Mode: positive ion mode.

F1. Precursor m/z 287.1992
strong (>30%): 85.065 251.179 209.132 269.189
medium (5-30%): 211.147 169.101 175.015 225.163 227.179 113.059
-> The ion is C19H27O2+. Observed at 301 s.
Fragment ions: m/z 85.065 C5H9O+ | m/z 113.059 C6H9O2+ | m/z 169.101 C13H13+ | m/z 209.132 C16H17+ (loss of C3H10O2) | m/z 211.147 C16H19+ (loss of C3H8O2) | m/z 225.163 C17H21+ (loss of C2H6O2) | m/z 227.179 C17H23+ (loss of C2H4O2) | m/z 251.179 C19H23+ (loss of 2 H2O) | m/z 269.189 C19H25O+ (loss of H2O)

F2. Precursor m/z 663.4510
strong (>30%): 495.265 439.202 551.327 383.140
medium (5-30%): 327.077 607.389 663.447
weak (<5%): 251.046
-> The ion is C42H64O4P+. Observed at 459 s.
Fragment ions: m/z 327.077 C18H16O4P+ | m/z 383.140 C22H24O4P+ | m/z 439.202 C26H32O4P+ | m/z 495.265 C30H40O4P+ | m/z 551.327 C34H48O4P+ | m/z 607.389 C38H56O4P+ (loss of C4H8) | m/z 663.447 C42H64O4P+ precursor

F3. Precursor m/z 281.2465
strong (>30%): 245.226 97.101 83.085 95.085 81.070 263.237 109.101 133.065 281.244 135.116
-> [M+H]+ of FA 18:2, C18H32O2; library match, given at the level the spectrum supports. Observed at 318 s.
Fragment ions: m/z 81.070 C6H9+ | m/z 83.085 C6H11+ | m/z 95.085 C7H11+ | m/z 97.101 C7H13+ | m/z 109.101 C8H13+ | m/z 135.116 C10H15+ | m/z 245.226 C18H29+ (loss of 2 H2O) | m/z 263.237 C18H31O+ (loss of H2O) | m/z 281.244 C18H33O2+ precursor

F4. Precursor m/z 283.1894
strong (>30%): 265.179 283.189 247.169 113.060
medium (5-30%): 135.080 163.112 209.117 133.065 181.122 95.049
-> The ion is C16H27O4+. Observed at 184 s.
Fragment ions: m/z 95.049 C6H7O+ | m/z 113.060 C6H9O2+ | m/z 133.065 C9H9O+ | m/z 135.080 C9H11O+ | m/z 163.112 C11H15O+ | m/z 181.122 C11H17O2+ | m/z 209.117 C12H17O3+ (loss of C4H10O) | m/z 247.169 C16H23O2+ (loss of 2 H2O) | m/z 265.179 C16H25O3+ (loss of H2O) | m/z 283.189 C16H27O4+ precursor

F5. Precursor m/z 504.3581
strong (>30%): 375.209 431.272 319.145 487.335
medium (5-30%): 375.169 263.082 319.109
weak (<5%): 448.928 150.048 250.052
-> The ion is C30H51NO3P+. This ion alone may not settle the call. Observed at 448 s.
Fragment ions: m/z 263.082 C14H16O3P+ | m/z 319.145 C18H24O3P+ | m/z 375.209 C22H32O3P+ | m/z 431.272 C26H40O3P+ (loss of C4H11N) | m/z 487.335 C30H48O3P+ (loss of NH3)

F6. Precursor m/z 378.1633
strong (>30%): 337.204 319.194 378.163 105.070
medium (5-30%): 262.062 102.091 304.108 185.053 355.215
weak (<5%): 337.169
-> No confident match or formula. Observed at 324 s.

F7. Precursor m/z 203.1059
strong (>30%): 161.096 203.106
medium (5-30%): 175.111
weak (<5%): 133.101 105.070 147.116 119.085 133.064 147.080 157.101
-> The ion is C13H15O2+. Observed at 312 s.
Fragment ions: m/z 105.070 C8H9+ (loss of C5H6O2) | m/z 133.101 C10H13+ (loss of C3H2O2) | m/z 147.116 C11H15+ (loss of C2O2) | m/z 161.096 C11H13O+ (loss of C2H2O) | m/z 175.111 C12H15O+ (loss of CO) | m/z 203.106 C13H15O2+ precursor

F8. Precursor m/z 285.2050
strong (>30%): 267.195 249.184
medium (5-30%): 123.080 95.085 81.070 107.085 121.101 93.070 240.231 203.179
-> The ion is C16H29O4+. Observed at 250 s.
Fragment ions: m/z 81.070 C6H9+ | m/z 93.070 C7H9+ | m/z 95.085 C7H11+ | m/z 107.085 C8H11+ | m/z 121.101 C9H13+ | m/z 123.080 C8H11O+ | m/z 203.179 C15H23+ (loss of CH6O4) | m/z 249.184 C16H25O2+ (loss of 2 H2O) | m/z 267.195 C16H27O3+ (loss of H2O)

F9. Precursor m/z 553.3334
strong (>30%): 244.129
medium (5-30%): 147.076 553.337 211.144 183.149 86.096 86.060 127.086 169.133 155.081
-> Ion C26H45N6O7+, likely [M+H]+ of C26H44N6O7; structure open. Observed at 113 s.
Possible structures for C26H44N6O7 [M+H]+ (probability): 54% CC(C)CC(N)C(=O)N1CCCC1C(=O)NC(C(=O)N1CCCC1C(=O)NC(CCC(N)=O)C(=O)O)C(C)C | 46% something else
Fragment ions: m/z 86.060 C4H8NO+ | m/z 86.096 C5H12N+ | m/z 127.086 C6H11N2O+ | m/z 147.076 C5H11N2O3+ | m/z 155.081 C7H11N2O2+ | m/z 169.133 C9H17N2O+ | m/z 183.149 C10H19N2O+ | m/z 211.144 C11H19N2O2+ | m/z 244.129 C10H18N3O4+ | m/z 553.337 C26H45N6O7+ precursor

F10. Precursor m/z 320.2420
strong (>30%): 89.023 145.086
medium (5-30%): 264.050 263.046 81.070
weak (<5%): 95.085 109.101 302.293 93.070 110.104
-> Ion C16H34NO5+, likely [M+NH4]+ of C16H30O5; structure open. Observed at 354 s.
Fragment ions: m/z 81.070 C6H9+ | m/z 89.023 C3H5O3+ | m/z 95.085 C7H11+ | m/z 145.086 C7H13O3+

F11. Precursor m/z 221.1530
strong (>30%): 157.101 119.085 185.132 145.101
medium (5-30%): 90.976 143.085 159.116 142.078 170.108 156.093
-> The ion is C14H21O2+. Observed at 293 s.
Fragment ions: m/z 119.085 C9H11+ | m/z 143.085 C11H11+ (loss of C3H10O2) | m/z 145.101 C11H13+ (loss of C3H8O2) | m/z 157.101 C12H13+ (loss of C2H8O2) | m/z 159.116 C12H15+ (loss of C2H6O2) | m/z 185.132 C14H17+ (loss of 2 H2O)

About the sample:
Organism or sample type: Homo sapiens
Acquired on: Q Exactive
Clinical group: no disease reported
Material: tooth powder
Method: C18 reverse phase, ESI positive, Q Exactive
Extract: methanol-water (1:1)
Title: phase2 1000 teeth
